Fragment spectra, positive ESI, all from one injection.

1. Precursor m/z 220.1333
87.045(67) (C4H7O2+ (loss of C9H11N)); 117.070(1); 118.065(6) (C8H8N+ (loss of C5H10O2)); 119.073(8); 134.096(100) (C9H12N+ (loss of C4H6O2)); 136.062(4); 205.158(2); 220.133(88) (precursor)
Assignment: Ion formula C13H18NO2+; adduct and structure open. Confidence 0.97. Collision energy 27.5.

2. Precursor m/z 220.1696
118.065(8) (C8H8N+ (loss of C6H14O)); 132.081(2) (C9H10N+ (loss of C5H12O)); 133.088(1); 134.096(1); 146.096(2) (C10H12N+ (loss of C4H10O)); 162.091(5) (C10H12NO+ (loss of C4H10)); 176.108(3) (C11H14NO+ (loss of C3H8)); 176.143(24) (C12H18N+ (loss of C2H4O)); 177.114(1); 190.122(3) (C12H16NO+ (loss of C2H6)); 202.158(1); 220.169(100) (precursor)
Assignment: C14H22NO+; most likely C14H21NO as [M+H]+. No structure assigned. Confidence 0.98. Collision energy 27.5.
Chance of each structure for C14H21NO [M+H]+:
  4-(4-butylphenyl)morpholine, CCCCc1ccc(N2CCOCC2)cc1 14%
  4-[4-(2-methylpropyl)phenyl]morpholine, CC(C)Cc1ccc(N2CCOCC2)cc1 5%
  4-[3-(2-methylpropyl)phenyl]morpholine, CC(C)Cc1cccc(N2CCOCC2)c1 4%
  not listed 77%

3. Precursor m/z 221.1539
55.055(8) (C4H7+ (loss of C10H14O2)); 67.055(11) (C5H7+ (loss of C9H14O2)); 69.071(11) (C5H9+ (loss of C9H12O2)); 79.055(52) (C6H7+ (loss of C8H14O2)); 81.071(32) (C6H9+ (loss of C8H12O2)); 91.055(34) (C7H7+ (loss of C7H14O2)); 93.070(100) (C7H9+ (loss of C7H12O2)); 95.050(10) (C6H7O+ (loss of C8H14O)); 95.086(13) (C7H11+ (loss of C7H10O2)); 105.070(28) (C8H9+ (loss of C6H12O2)); 107.086(62) (C8H11+ (loss of C6H10O2)); 119.086(29) (C9H11+ (loss of C5H10O2)); 121.102(15) (C9H13+ (loss of C5H8O2)); 133.101(9) (C10H13+ (loss of C4H8O2)); 161.133(23) (C12H17+ (loss of C2H4O2)); 185.133(15) (C14H17+ (loss of 2 H2O)); 203.143(9) (C14H19O+ (loss of H2O)); 221.154(28) (precursor)
Assignment: Ion formula C14H21O2+; adduct and structure open. Confidence 1.00. Collision energy 27.5.

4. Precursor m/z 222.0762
87.008(1); 124.076(2); 130.065(3); 132.081(2); 136.076(14) (C8H10NO+ (loss of C3H2O3)); 137.060(3); 148.075(2); 158.059(2); 160.076(2); 161.084(21) (C10H11NO+•); 162.055(100) (C9H8NO2+ (loss of C2H4O2)); 176.071(7) (C10H10NO2+ (loss of CH2O2)); 178.086(9) (C10H12NO2+ (loss of CO2)); 189.078(8); 192.066(3); 204.066(2); 207.089(7); 222.076(50) (precursor)
Assignment: C11H12NO4+; most likely C11H11NO4 as [M+H]+. No structure assigned. Confidence 0.79. Collision energy 27.5.

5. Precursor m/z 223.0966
69.034(34) (C4H5O+ (loss of C8H10O3)); 71.014(9) (C3H3O2+ (loss of C9H12O2)); 71.050(8) (C4H7O+ (loss of C8H8O3)); 79.055(83) (C6H7+ (loss of C6H8O4)); 91.055(18) (C7H7+ (loss of C5H8O4)); 95.050(9) (C6H7O+ (loss of C6H8O3)); 99.044(11) (C5H7O2+ (loss of C7H8O2)); 105.070(10) (C8H9+ (loss of C4H6O4)); 107.050(100) (C7H7O+ (loss of C5H8O3)); 107.086(8) (C8H11+ (loss of C4H4O4)); 109.065(11) (C7H9O+ (loss of C5H6O3)); 119.086(12) (C9H11+ (loss of C3H4O4)); 145.101(8) (C11H13+ (loss of CH2O4)); 149.023(9) (C8H5O3+ (loss of C4H10O)); 159.117(15); 163.112(18); 177.127(9); 205.123(12)
Assignment: C12H15O4+; most likely C12H14O4 as [M+H]+. No structure assigned. Confidence 0.97. Collision energy 27.5.
Chance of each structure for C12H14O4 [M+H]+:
  OC1COC2COC(c3ccccc3)OC12 22%
  OCC1COC2OC(c3ccccc3)OC12 4%
  OC1CC2OC(c3ccccc3)OCC2O1 3%
  not listed 71%

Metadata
Organism listed for the study: Rostellularia procumbens
Instrument: Q Exactive
Data set: Reference metabolome of Rostellularia procumbens, several tissues, redundant spectra removed
